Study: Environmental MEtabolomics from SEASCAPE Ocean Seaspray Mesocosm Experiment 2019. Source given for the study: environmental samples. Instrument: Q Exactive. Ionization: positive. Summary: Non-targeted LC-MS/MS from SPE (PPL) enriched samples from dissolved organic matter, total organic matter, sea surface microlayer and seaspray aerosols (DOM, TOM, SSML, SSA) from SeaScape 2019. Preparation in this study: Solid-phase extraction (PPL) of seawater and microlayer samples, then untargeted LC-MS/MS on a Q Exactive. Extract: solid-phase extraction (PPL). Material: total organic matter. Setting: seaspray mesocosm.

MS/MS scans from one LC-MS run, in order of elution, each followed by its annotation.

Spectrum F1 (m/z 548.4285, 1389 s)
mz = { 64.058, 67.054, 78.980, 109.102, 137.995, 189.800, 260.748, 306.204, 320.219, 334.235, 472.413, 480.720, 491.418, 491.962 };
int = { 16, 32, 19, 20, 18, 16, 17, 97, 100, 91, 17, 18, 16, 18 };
ann = ["", "C5H7+", "", "C8H13+", "", "", "", "C16H29NNaO3+", "C17H31NNaO3+", "C18H33NNaO3+", "", "", "", ""]
Identity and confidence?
Ion C31H59NNaO5+, likely [M+Na]+ of C31H59NO5; structure open. This ion alone may not settle the call.

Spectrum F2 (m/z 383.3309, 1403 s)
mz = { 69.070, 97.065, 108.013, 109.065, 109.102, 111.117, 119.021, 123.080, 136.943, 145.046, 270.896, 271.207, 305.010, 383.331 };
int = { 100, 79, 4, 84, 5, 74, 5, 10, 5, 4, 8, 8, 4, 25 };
ann = ["C5H9+", "C6H9O+", "", "C7H9O+", "C8H13+", "C8H15+", "", "C8H11O+", "", "", "", "", "", "precursor"]
Best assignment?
Composition C27H43O+; not identified further.

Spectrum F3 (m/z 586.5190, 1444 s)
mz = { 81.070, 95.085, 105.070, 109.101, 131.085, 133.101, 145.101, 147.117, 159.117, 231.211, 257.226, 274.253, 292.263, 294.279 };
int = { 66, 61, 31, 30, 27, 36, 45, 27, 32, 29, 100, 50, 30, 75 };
ann = ["C6H9+", "C7H11+", "C8H9+", "C8H13+", "C10H11+", "C10H13+", "C11H13+", "C11H15+", "C12H15+", "C17H27+", "C19H29+", "C19H32N+", "C19H34NO+", "C19H36NO+"]
What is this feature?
Composition C38H68NO3+; not identified further.

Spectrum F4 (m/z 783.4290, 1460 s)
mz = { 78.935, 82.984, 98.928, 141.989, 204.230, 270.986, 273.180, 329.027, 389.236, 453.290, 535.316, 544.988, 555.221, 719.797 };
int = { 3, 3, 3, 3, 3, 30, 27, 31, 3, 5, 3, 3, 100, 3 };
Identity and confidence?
No confident match or formula.

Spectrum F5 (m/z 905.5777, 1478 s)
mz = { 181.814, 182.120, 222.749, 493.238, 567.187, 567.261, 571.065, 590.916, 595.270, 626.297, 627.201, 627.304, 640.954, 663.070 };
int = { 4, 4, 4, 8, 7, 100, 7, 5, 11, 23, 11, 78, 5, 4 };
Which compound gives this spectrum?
Not annotated.

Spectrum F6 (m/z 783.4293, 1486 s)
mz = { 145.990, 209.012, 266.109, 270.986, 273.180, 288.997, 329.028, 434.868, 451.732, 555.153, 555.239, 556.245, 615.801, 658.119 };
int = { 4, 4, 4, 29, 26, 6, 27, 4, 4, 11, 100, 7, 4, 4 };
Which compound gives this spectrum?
No confident match or formula.

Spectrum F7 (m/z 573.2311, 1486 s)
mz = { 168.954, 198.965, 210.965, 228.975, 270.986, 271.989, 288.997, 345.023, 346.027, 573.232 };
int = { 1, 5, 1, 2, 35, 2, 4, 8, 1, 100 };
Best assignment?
No confident match or formula.

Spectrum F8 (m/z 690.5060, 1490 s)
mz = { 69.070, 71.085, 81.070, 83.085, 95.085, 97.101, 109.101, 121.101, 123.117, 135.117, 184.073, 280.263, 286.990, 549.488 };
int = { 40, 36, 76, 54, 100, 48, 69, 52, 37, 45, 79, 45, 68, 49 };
ann = ["C5H9+", "C5H11+", "C6H9+", "C6H11+", "C7H11+", "C7H13+", "C8H13+", "C9H13+", "C9H15+", "C10H15+", "C5H15NO4P+", "C18H34NO+", "", "C35H65O4+"]
Annotation?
Composition C37H73NO8P+; not identified further.
